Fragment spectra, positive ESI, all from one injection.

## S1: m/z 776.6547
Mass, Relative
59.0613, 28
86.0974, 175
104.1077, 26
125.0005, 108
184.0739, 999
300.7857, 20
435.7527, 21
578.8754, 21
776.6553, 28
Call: Level 3: PC O-36:0 | C44H90NO7P | [M+H]+. Sum composition; the individual chains are not resolved. Retention 11.4 min.

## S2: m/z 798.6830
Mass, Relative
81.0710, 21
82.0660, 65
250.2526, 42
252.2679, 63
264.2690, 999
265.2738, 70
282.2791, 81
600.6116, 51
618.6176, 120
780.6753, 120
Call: Fragments are those of a hexosylceramide. Mass fits HexCer 18:1;O2/23:0, C47H91NO8, as [M+H]+. Double-bond positions are not determined. Retention 11.5 min.

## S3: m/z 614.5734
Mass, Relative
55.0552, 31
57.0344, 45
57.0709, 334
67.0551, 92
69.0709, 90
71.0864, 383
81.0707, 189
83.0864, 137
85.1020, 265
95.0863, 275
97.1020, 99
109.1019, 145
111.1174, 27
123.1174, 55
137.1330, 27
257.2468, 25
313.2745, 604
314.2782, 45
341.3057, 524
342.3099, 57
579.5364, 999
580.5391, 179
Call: Peaks explained: 579.5364 C37H71O4+, 341.3057 C21H41O3+, 313.2745 C19H37O3+, 71.0864 C5H11+. DG 16:0_18:0, C37H72O5, [M+NH4]+; diacylglycerol by its class-specific fragments. Branching and the place of the chain on the backbone are not determined. Retention 11.5 min.

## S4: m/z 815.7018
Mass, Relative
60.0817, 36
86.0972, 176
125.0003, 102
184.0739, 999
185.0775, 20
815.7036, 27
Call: Fragments: 184.0739 C5H15NO4P+, 125.0003 C2H6O4P+, 86.0972 C5H12N+. SM 42:1;O2, C47H95N2O6P, [M+H]+; sphingomyelin by its class-specific fragments. Only the total of carbons and double bonds is known. Retention 11.5 min.

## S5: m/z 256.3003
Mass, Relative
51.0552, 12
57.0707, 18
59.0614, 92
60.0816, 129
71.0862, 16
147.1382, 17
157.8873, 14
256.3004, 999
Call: Ion formula C17H38N+; adduct and structure open. Likely class: Organonitrogen compounds. Estimated probability 1.00. Retention 11.6 min.
Chance of each structure for C17H38N [M]+: Trimethyltetradecylammonium, CCCCCCCCCCCCCC[N+](C)(C)C 18%; none of these 82%

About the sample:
Species: Homo sapiens
Study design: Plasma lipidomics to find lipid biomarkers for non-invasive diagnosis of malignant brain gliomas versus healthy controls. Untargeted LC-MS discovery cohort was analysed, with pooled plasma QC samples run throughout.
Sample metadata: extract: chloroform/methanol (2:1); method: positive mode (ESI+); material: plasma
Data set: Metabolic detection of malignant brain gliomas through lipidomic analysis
